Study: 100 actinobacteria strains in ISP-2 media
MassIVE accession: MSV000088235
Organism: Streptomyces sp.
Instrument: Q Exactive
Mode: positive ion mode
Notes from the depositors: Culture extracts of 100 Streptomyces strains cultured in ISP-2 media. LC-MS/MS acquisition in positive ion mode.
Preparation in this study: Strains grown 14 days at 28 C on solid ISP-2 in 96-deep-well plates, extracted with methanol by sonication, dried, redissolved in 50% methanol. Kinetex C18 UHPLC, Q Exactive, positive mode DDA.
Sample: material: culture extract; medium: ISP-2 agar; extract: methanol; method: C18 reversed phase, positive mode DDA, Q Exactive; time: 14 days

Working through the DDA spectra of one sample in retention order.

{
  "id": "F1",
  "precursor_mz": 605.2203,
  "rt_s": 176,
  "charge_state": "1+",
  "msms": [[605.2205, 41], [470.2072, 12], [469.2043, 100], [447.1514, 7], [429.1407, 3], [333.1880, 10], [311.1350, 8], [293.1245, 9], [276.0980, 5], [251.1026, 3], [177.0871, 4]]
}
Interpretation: C26H32N6O11, seen as [M+H]+. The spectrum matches Mirubactin, c1cc(O)c(O)c(C(=O)ON(C=O)CCCC(NC(=O)C(CCCNC(=N)N)NC(=O)c2cccc(O)c2O)C(=O)O)c1 (MSI level 2).
Fragment ions: 177.0871 = C6H13N2O4+ | 276.0980 = C13H14N3O4+ | 333.1880 = C12H25N6O5+ | 447.1514 = C20H23N4O8+ | 605.2205 = C26H33N6O11+ precursor

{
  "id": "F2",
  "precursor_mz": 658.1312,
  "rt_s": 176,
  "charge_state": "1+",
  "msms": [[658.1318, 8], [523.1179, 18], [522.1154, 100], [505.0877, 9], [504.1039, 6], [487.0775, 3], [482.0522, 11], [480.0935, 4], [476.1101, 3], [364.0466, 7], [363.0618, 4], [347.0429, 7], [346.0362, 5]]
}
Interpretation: No confident match or formula.

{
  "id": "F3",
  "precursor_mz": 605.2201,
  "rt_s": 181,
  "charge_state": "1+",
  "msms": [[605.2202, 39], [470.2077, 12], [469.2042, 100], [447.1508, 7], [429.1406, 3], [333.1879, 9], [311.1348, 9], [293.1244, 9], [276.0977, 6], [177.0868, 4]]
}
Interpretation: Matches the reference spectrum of Mirubactin. Formula C26H32N6O11, ion [M+H]+, structure N=C(N)NCCCC(NC(=O)c1cccc(O)c1O)C(=O)NC(CCCN(C=O)OC(=O)c1cccc(O)c1O)C(=O)O.
Fragment ions: 177.0868 = C6H13N2O4+ | 276.0977 = C13H14N3O4+ | 333.1879 = C12H25N6O5+ | 447.1508 = C20H23N4O8+ | 469.2042 = C19H29N6O8+ | 605.2202 = C26H33N6O11+ precursor

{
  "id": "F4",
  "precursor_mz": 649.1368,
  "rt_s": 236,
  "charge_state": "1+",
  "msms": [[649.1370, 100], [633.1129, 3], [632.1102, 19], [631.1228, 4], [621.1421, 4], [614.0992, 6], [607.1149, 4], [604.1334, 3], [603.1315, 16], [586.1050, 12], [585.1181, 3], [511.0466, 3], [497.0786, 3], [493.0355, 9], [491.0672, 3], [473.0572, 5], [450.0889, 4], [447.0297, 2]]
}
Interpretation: Formula C30H17FN10O7 ([M+H]+), rings plus double bonds: 27. No structure assigned.
Fragment ions: 585.1181 = C29H14FN10O4+ (loss of CH2O2 + H2O) | 603.1315 = C29H16FN10O5+ (loss of CH2O2) | 607.1149 = C29H16FN8O7+ (loss of CH2N2) | 621.1421 = C29H18FN10O6+ (loss of CO) | 631.1228 = C30H16FN10O6+ (loss of H2O) | 632.1102 = C30H15FN9O7+ (loss of NH3) | 649.1370 = C30H18FN10O7+ precursor

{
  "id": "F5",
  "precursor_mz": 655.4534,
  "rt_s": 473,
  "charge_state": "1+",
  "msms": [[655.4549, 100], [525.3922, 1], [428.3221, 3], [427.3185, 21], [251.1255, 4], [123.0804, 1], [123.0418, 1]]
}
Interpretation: No confident match or formula.

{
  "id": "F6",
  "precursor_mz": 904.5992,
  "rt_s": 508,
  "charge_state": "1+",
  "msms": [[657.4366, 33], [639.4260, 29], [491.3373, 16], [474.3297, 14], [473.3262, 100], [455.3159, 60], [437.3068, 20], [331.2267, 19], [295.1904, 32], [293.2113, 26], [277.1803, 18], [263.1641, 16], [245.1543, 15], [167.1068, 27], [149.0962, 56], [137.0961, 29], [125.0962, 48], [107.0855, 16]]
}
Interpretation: Likely formula C47H82O15 ([M+NH4]+, ion C47H86NO15+).
Fragment ions: 107.0855 = C8H11+ | 125.0962 = C8H13O+ | 137.0961 = C9H13O+ | 149.0962 = C10H13O+ | 167.1068 = C10H15O2+ | 245.1543 = C16H21O2+ | 263.1641 = C16H23O3+ | 277.1803 = C17H25O3+ | 293.2113 = C18H29O3+ | 295.1904 = C17H27O4+ | 331.2267 = C21H31O3+ | 437.3068 = C29H41O3+ | 455.3159 = C29H43O4+ | 473.3262 = C29H45O5+ | 491.3373 = C29H47O6+

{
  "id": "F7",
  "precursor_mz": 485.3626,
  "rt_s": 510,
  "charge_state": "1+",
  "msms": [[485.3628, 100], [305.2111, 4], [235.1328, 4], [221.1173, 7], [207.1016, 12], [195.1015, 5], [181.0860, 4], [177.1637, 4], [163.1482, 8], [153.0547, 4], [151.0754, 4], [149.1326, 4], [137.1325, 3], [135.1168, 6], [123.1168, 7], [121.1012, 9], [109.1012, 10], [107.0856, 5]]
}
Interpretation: Ion formula C31H49O4+; adduct and structure open.
Fragment ions: 107.0856 = C8H11+ | 109.1012 = C8H13+ | 121.1012 = C9H13+ | 123.1168 = C9H15+ | 135.1168 = C10H15+ | 137.1325 = C10H17+ | 149.1326 = C11H17+ | 151.0754 = C9H11O2+ | 153.0547 = C8H9O3+ | 163.1482 = C12H19+ | 177.1637 = C13H21+ | 181.0860 = C10H13O3+ | 195.1015 = C11H15O3+ | 207.1016 = C12H15O3+ | 221.1173 = C13H17O3+ | 235.1328 = C14H19O3+ | 305.2111 = C19H29O3+ | 485.3628 = C31H49O4+ precursor

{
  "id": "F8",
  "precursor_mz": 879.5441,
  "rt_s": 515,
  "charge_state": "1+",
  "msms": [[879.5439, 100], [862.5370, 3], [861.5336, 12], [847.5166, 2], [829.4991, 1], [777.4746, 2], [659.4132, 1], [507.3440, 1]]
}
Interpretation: Likely formula C46H80O14 ([M+Na]+, ion C46H80NaO14+).
Fragment ions: 507.3440 = C31H48NaO4+ | 659.4132 = C36H60NaO9+ | 847.5166 = C45H76NaO13+ (loss of CH4O) | 861.5336 = C46H78NaO13+ (loss of H2O) | 879.5439 = C46H80NaO14+ precursor
